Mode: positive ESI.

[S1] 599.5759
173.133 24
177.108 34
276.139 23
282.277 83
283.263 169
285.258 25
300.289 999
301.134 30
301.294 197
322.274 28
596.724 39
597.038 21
Ion formula C36H75N2O4+; adduct and structure open. Confidence 1.00. Eluted at 732 s.
Peak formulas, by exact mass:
- 282.277: C18H36NO+
- 283.263: C18H35O2+
- 300.289: C18H38NO2+

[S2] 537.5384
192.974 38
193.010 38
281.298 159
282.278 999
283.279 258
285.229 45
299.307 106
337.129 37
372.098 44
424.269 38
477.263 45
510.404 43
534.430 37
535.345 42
C34H69N2O2+; most likely C34H68N2O2 as [M+H]+. No structure assigned. Likely class: Fatty Acyls. Confidence 0.97. Eluted at 835 s.
Ranked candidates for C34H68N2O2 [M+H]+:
- 38% N-[2-(hexadecanoylamino)ethyl]hexadecanamide, CCCCCCCCCCCCCCCC(=O)NCCNC(=O)CCCCCCCCCCCCCCC
- 62% other
Peak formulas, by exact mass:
- 281.298: C18H37N2+
- 282.278: C18H36NO+
- 299.307: C18H39N2O+

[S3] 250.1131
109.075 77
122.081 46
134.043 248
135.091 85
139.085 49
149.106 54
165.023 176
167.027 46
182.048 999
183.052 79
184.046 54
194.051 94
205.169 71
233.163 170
C11H16N5S+; most likely C11H15N5S as [M+H]+. No structure assigned. Likely class: Imidazopyrimidines. Confidence 0.92. Eluted at 602 s.
Ranked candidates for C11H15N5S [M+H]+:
- 34% N-(3-methylbut-2-enyl)-2-methylsulfanyl-7H-purin-6-amine, CSc1nc(NCC=C(C)C)c2[nH]cnc2n1
- 66% other
Peak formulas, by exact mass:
- 109.075: C6H9N2+
- 135.091: C8H11N2+
- 149.106: C9H13N2+
- 165.023: C6H5N4S+ (loss of C5H11N)
- 182.048: C6H8N5S+ (loss of C5H8)
- 194.051: C7H8N5S+ (loss of C4H8)

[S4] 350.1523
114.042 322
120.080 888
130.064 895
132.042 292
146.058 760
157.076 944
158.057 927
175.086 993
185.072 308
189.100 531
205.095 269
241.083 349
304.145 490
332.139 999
C20H20N3O3+; most likely C20H19N3O3 as [M+H]+. No structure assigned. Confidence 0.93. Eluted at 549 s.
Ranked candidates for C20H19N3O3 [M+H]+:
- 50% O=C1NC(Cc2ccccc2)C(=O)N2C1CC1(O)c3ccccc3NC21
- 6% O=C1NC(Cc2cn(O)c3ccccc23)C(=O)NC1Cc1ccccc1
- 44% other
Peak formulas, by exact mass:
- 120.080: C8H10N+
- 130.064: C9H8N+
- 132.042: C3H6N3O3+
- 146.058: C9H8NO+
- 157.076: C10H9N2+
- 158.057: C5H8N3O3+
- 175.086: C10H11N2O+
- 185.072: C11H9N2O+
- 189.100: C11H13N2O+
- 241.083: C15H13O3+
- 304.145: C19H18N3O+ (loss of CH2O2)
- 332.139: C20H18N3O2+ (loss of H2O)

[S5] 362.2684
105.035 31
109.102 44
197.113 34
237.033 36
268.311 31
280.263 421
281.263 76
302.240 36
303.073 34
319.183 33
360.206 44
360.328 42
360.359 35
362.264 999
Ion formula C20H37NNaO3+; adduct and structure open. This ion alone may not settle the call. Confidence 0.95. Eluted at 714 s.
Peak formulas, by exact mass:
- 105.035: C7H5O+
- 109.102: C8H13+
- 197.113: C9H18NaO3+
- 362.264: C20H37NNaO3+ precursor

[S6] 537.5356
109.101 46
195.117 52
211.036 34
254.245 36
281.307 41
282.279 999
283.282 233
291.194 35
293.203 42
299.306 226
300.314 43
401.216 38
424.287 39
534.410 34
C34H69N2O2+; most likely C34H68N2O2 as [M+H]+. No structure assigned. Likely class: Fatty Acyls. Confidence 0.95. Eluted at 834 s.
Ranked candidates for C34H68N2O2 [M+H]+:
- 38% N-[2-(hexadecanoylamino)ethyl]hexadecanamide, CCCCCCCCCCCCCCCC(=O)NCCNC(=O)CCCCCCCCCCCCCCC
- 62% other
Peak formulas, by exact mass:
- 109.101: C8H13+
- 282.279: C18H36NO+
- 299.306: C18H39N2O+

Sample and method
Source: Pseudoalteromonas sp. with Staphylococcus aureus
Mass spectrometer: maXis
Study design: Six Pseudoalteromonas strains from octocorals were genome-sequenced and mined for biosynthetic gene clusters. Crude extracts from monocultures and from antimicrobial interactions with pathogens (S. aureus, E. coli, C. albicans, A. fumigatus) were analysed by LC-MS/MS molecular networking.
Sample metadata: extract: ethyl acetate; treatment: co-culture with Staphylococcus aureus; medium: M1 agar; strain: CO348
Title: Pseudoalteromonas sp. genome mining.
Accession: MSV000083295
